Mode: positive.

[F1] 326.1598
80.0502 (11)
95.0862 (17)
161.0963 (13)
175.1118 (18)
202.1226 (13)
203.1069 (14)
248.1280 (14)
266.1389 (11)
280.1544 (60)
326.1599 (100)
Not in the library, but it fragments like 3-Pyrrolidineacetic acid, 2-carboxy-4-[(1Z,3E,5R)-5-carboxy-1-methyl-1,3-hexadien-1-yl]-, (2S,3S,4S)- (CC(=CC=CC(C)C(=O)O)C1CNC(C(=O)O)C1CC(=O)O) offset by +14.0157 = +CH2. That gives C16H23NO6 ([M+H]+). Reads as one more CH2 (methylated form or homolog). The scaffold is a hypothesis. RT 0.6 min.
Peak assignments: 80.0502: C5H6N+ | 95.0862: C7H11+ | 161.0963: C11H13O+ | 175.1118: C12H15O+ | 202.1226: C13H16NO+ | 203.1069: C13H15O2+ | 248.1280: C14H18NO3+ (loss of C2H6O3) | 266.1389: C14H20NO4+ (loss of C2H4O2) | 280.1544: C15H22NO4+ (loss of CH2O2) | 326.1599: C16H24NO6+ precursor

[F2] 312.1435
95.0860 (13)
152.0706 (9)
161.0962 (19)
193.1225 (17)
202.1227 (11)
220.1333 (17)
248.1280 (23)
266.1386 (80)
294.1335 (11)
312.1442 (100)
Putatively 3-Pyrrolidineacetic acid, 2-carboxy-4-[(1Z,3E,5R)-5-carboxy-1-methyl-1,3-hexadien-1-yl]-, (2S,3S,4S)- (C15H21NO6, [M+H]+): CC(=CC=CC(C)C(=O)O)C1CNC(C(=O)O)C1CC(=O)O. RT 0.6 min.
Peak assignments: 95.0860: C7H11+ | 152.0706: C8H10NO2+ | 161.0962: C11H13O+ | 193.1225: C12H17O2+ | 202.1227: C13H16NO+ | 220.1333: C13H18NO2+ (loss of C2H4O4) | 248.1280: C14H18NO3+ (loss of CH2O2 + H2O) | 266.1386: C14H20NO4+ (loss of CH2O2) | 294.1335: C15H20NO5+ (loss of H2O) | 312.1442: C15H22NO6+ precursor

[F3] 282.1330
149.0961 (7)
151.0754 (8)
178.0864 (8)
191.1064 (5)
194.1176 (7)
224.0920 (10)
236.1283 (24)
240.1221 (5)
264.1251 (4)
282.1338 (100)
Likely formula C14H19NO5 ([M+H]+, ion C14H20NO5+). Likely class: Carboxylic acids and derivatives. (p = 0.93). RT 0.6 min.
Peak assignments: 149.0961: C10H13O+ | 151.0754: C9H11O2+ | 178.0864: C10H12NO2+ | 191.1064: C12H15O2+ (loss of C2H5NO3) | 194.1176: C11H16NO2+ (loss of C3H4O3) | 224.0920: C11H14NO4+ (loss of C3H6O) | 236.1283: C13H18NO3+ (loss of CH2O2) | 282.1338: C14H20NO5+ precursor
Ranked candidates for C14H19NO5 [M+H]+: CC(=O)C=CC=C(C)C1CNC(C(=O)O)C1CC(=O)O (in silico) (22%) | not listed (78%)

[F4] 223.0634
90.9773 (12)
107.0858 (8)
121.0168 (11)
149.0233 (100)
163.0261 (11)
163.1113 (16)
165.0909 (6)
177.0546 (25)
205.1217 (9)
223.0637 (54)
No confident match or formula. RT 0.9 min.

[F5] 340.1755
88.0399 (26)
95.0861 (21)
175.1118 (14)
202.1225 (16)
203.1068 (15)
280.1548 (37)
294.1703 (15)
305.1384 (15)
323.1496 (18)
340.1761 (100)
Composition C17H26NO6+; not identified further. (p = 1.00). RT 1.0 min.
Peak assignments: 88.0399: C3H6NO2+ | 95.0861: C7H11+ | 175.1118: C12H15O+ | 202.1225: C13H16NO+ | 203.1068: C13H15O2+ | 280.1548: C15H22NO4+ (loss of C2H4O2) | 294.1703: C16H24NO4+ (loss of CH2O2) | 305.1384: C17H21O5+ (loss of H2O + NH3) | 323.1496: C17H23O6+ (loss of NH3) | 340.1761: C17H26NO6+ precursor

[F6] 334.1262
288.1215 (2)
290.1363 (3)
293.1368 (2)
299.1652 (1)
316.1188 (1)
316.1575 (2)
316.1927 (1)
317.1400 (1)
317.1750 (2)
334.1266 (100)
Likely formula C15H21NO6 ([M+Na]+, ion C15H21NNaO6+). (p = 0.90). RT 1.0 min.
Peak assignments: 288.1215: C14H19NNaO4+ (loss of CH2O2) | 290.1363: C14H21NNaO4+ (loss of CO2) | 334.1266: C15H21NNaO6+ precursor
Ranked candidates for C15H21NO6 [M+Na]+: Domoic acid, CC(=CC=CC(C)C(=O)O)C1CNC(C(=O)O)C1CC(=O)O (28%) | not listed (72%)

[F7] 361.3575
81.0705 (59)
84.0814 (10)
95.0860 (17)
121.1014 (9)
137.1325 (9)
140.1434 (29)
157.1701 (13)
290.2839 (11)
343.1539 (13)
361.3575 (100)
Likely formula C24H44N2 ([M+H]+, ion C24H45N2+). (p = 0.92). RT 1.0 min.
Peak assignments: 81.0705: C6H9+ | 84.0814: C5H10N+ | 95.0860: C7H11+ | 137.1325: C10H17+ | 140.1434: C9H18N+ | 157.1701: C9H21N2+ | 361.3575: C24H45N2+ precursor
Ranked candidates for C24H44N2 [M+H]+: CC(C)=CCCC(C)=CCCC(C)=CCN(CC=C(C)C)CCCCN (in silico) (21%) | not listed (79%)

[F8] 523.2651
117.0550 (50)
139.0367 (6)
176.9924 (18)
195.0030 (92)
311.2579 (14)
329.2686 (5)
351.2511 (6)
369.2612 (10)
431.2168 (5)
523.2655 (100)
Likely formula C22H45O10P ([M+Na]+, ion C22H45NaO10P+). Likely class: Glycerophospholipids. (p = 0.98). RT 1.1 min.
Peak assignments: 117.0550: C5H9O3+ | 139.0367: C5H8NaO3+ | 176.9924: C3H7NaO5P+ | 195.0030: C3H9NaO6P+ | 329.2686: C19H37O4+ | 351.2511: C19H36NaO4+ | 369.2612: C19H38NaO5+ | 431.2168: C19H37NaO7P+ (loss of C3H8O3) | 523.2655: C22H45NaO10P+ precursor

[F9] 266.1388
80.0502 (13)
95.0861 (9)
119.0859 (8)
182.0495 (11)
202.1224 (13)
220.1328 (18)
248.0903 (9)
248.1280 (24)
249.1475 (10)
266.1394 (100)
Composition C14H20NO4+; not identified further. (p = 0.99). RT 1.1 min.
Peak assignments: 80.0502: C5H6N+ | 95.0861: C7H11+ | 119.0859: C9H11+ | 202.1224: C13H16NO+ (loss of CH2O2 + H2O) | 248.1280: C14H18NO3+ (loss of H2O) | 266.1394: C14H20NO4+ precursor

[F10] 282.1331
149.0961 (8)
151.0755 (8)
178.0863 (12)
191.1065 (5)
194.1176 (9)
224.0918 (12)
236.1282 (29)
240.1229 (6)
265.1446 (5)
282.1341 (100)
Likely formula C14H19NO5 ([M+H]+, ion C14H20NO5+). Likely class: Carboxylic acids and derivatives. (p = 0.95). RT 1.1 min.
Peak assignments: 149.0961: C10H13O+ | 151.0755: C9H11O2+ | 178.0863: C10H12NO2+ | 191.1065: C12H15O2+ (loss of C2H5NO3) | 194.1176: C11H16NO2+ (loss of C3H4O3) | 224.0918: C11H14NO4+ (loss of C3H6O) | 236.1282: C13H18NO3+ (loss of CH2O2) | 240.1229: C12H18NO4+ (loss of C2H2O) | 282.1341: C14H20NO5+ precursor
Ranked candidates for C14H19NO5 [M+H]+: CC(=O)C=CC=C(C)C1CNC(C(=O)O)C1CC(=O)O (in silico) (22%) | not listed (78%)

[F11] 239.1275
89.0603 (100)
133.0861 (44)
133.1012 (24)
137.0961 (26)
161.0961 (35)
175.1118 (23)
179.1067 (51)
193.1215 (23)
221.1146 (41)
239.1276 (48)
Likely formula C13H18O4 ([M+H]+, ion C13H19O4+). (p = 0.92). RT 1.1 min.
Peak assignments: 89.0603: C4H9O2+ | 133.0861: C6H13O3+ | 133.1012: C10H13+ | 137.0961: C9H13O+ | 161.0961: C11H13O+ (loss of C2H6O3) | 175.1118: C12H15O+ (loss of CH2O2 + H2O) | 179.1067: C11H15O2+ (loss of C2H4O2) | 239.1276: C13H19O4+ precursor

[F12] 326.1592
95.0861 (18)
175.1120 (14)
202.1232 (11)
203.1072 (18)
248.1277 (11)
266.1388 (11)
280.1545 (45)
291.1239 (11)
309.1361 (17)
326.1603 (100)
Likely formula C16H23NO6 ([M+H]+, ion C16H24NO6+). Likely class: Carboxylic acids and derivatives. (p = 0.86). RT 1.1 min.
Peak assignments: 95.0861: C7H11+ | 175.1120: C12H15O+ | 202.1232: C13H16NO+ | 203.1072: C13H15O2+ | 266.1388: C14H20NO4+ (loss of C2H4O2) | 280.1545: C15H22NO4+ (loss of CH2O2) | 291.1239: C16H19O5+ (loss of H2O + NH3) | 326.1603: C16H24NO6+ precursor

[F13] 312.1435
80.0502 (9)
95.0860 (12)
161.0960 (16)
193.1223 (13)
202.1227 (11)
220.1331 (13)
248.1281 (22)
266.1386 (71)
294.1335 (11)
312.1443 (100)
[M+H]+, C15H21NO6, CC(=CC=CC(C)C(=O)O)C1CNC(C(=O)O)C1CC(=O)O, 3-Pyrrolidineacetic acid, 2-carboxy-4-[(1Z,3E,5R)-5-carboxy-1-methyl-1,3-hexadien-1-yl]-, (2S,3S,4S)- [level 2]. Compound class: Organic acids and derivatives > Carboxylic acids and derivatives. RT 1.2 min.
Peak assignments: 80.0502: C5H6N+ | 95.0860: C7H11+ | 161.0960: C11H13O+ | 193.1223: C12H17O2+ | 202.1227: C13H16NO+ | 220.1331: C13H18NO2+ (loss of C2H4O4) | 248.1281: C14H18NO3+ (loss of CH2O2 + H2O) | 266.1386: C14H20NO4+ (loss of CH2O2) | 294.1335: C15H20NO5+ (loss of H2O) | 312.1443: C15H22NO6+ precursor

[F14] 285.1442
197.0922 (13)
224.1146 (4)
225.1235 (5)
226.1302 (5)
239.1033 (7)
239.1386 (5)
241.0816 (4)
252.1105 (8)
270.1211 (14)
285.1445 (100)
Formula C13H20N2O5, ion [M+H]+. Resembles Palythene (N(C=CC)C1=C(OC)C(=NCC(=O)O)CC(O)(CO)C1) but not peak for peak; possibly an isomer. Alternative with the same formula: CCC=NC1=C(OC)C(=NCC(=O)O)CC(O)(CO)C1. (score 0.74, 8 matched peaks). RT 1.3 min.
Peak assignments: 197.0922: C9H13N2O3+ (loss of C4H8O2) | 239.1033: C11H15N2O4+ (loss of C2H6O) | 270.1211: C12H18N2O5+• | 285.1445: C13H21N2O5+ precursor

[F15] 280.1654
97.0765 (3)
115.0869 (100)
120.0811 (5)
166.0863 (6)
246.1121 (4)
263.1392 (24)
Likely formula C14H21N3O3 ([M+H]+, ion C14H22N3O3+). (p = 0.99). RT 1.3 min.
Peak assignments: 115.0869: C5H11N2O+ | 120.0811: C8H10N+ | 166.0863: C9H12NO2+ | 263.1392: C14H19N2O3+ (loss of NH3)
Ranked candidates for C14H21N3O3 [M+H]+: 2-[[(2R)-2,5-diaminopentanoyl]amino]-3-phenylpropanoic acid, NCCCC(N)C(=O)NC(Cc1ccccc1)C(=O)O (in silico) (13%) | not listed (87%)

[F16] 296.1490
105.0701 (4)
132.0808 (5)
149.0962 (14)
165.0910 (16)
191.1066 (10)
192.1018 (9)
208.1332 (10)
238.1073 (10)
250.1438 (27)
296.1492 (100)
Likely formula C15H21NO5 ([M+H]+, ion C15H22NO5+). (p = 0.89). RT 4.1 min.
Peak assignments: 105.0701: C8H9+ | 132.0808: C9H10N+ | 149.0962: C10H13O+ | 165.0910: C10H13O2+ | 191.1066: C12H15O2+ | 192.1018: C11H14NO2+ | 208.1332: C12H18NO2+ (loss of C3H4O3) | 238.1073: C12H16NO4+ (loss of C3H6O) | 250.1438: C14H20NO3+ (loss of CH2O2) | 296.1492: C15H22NO5+ precursor

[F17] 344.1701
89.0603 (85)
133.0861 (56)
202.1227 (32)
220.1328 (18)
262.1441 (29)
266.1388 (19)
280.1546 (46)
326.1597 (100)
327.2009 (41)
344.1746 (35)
Composition C16H26NO7+; not identified further. (p = 0.99). RT 4.1 min.
Peak assignments: 89.0603: C4H9O2+ | 133.0861: C6H13O3+ | 202.1227: C13H16NO+ | 262.1441: C15H20NO3+ (loss of CH6O4) | 266.1388: C14H20NO4+ (loss of C2H6O3) | 280.1546: C15H22NO4+ (loss of CH2O2 + H2O) | 326.1597: C16H24NO6+ (loss of H2O) | 344.1746: C16H26NO7+ precursor

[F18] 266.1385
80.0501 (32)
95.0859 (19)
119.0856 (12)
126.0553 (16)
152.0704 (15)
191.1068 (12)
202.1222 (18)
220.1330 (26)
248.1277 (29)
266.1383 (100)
Composition C14H20NO4+; not identified further. (p = 0.99). RT 4.2 min.
Peak assignments: 80.0501: C5H6N+ | 95.0859: C7H11+ | 119.0856: C9H11+ | 126.0553: C6H8NO2+ | 152.0704: C8H10NO2+ | 191.1068: C12H15O2+ (loss of C2H5NO2) | 220.1330: C13H18NO2+ (loss of CH2O2) | 266.1383: C14H20NO4+ precursor

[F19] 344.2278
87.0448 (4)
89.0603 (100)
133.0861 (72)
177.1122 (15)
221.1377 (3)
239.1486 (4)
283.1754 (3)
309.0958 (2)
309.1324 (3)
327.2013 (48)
heptaethylene glycol, OCCOCCOCCOCCOCCOCCOCCO; C14H30O8, [M+NH4]+. No standard was run. Likely class: Organooxygen compounds. (p = 0.96). RT 4.4 min.
Peak assignments: 89.0603: C4H9O2+ (*CCOCCO) | 133.0861: C6H13O3+ (*CCOCCOCCO) | 177.1122: C8H17O4+ (*CCOCCOCCOCCO) | 327.2013: C14H31O8+ (loss of NH3)
Ranked candidates for C14H30O8 [M+NH4]+: heptaethylene glycol, OCCOCCOCCOCCOCCOCCOCCO (96%) | not listed (4%)

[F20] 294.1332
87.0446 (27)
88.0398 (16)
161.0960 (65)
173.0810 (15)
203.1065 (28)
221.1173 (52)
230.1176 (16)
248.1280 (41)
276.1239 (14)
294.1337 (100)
Composition C15H20NO5+; not identified further. Likely class: Carboxylic acids and derivatives. (p = 1.00). RT 4.5 min.
Peak assignments: 87.0446: C4H7O2+ | 88.0398: C3H6NO2+ | 161.0960: C11H13O+ | 173.0810: C8H13O4+ | 203.1065: C13H15O2+ (loss of C2H5NO3) | 221.1173: C13H17O3+ (loss of C2H3NO2) | 230.1176: C14H16NO2+ (loss of CH2O2 + H2O) | 248.1280: C14H18NO3+ (loss of CH2O2) | 276.1239: C15H18NO4+ (loss of H2O) | 294.1337: C15H20NO5+ precursor
Ranked candidates for C15H21NO6 [M+H-H2O]+: Domoic acid, CC(=CC=CC(C)C(=O)O)C1CNC(C(=O)O)C1CC(=O)O (17%) | not listed (83%)

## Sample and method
Source given for the study: environmental samples
MS platform: Q Exactive
Preparation in this study: Solid-phase extracted (PPL) seawater DOM; native spray infusion with or without metal mix (Fe) addition; Q Exactive.
Treatment: no metal added
Material: surface seawater DOM (PPL extract)
Method: native electrospray, Q Exactive
Setting: California Current Ecosystem surface seawater
Title: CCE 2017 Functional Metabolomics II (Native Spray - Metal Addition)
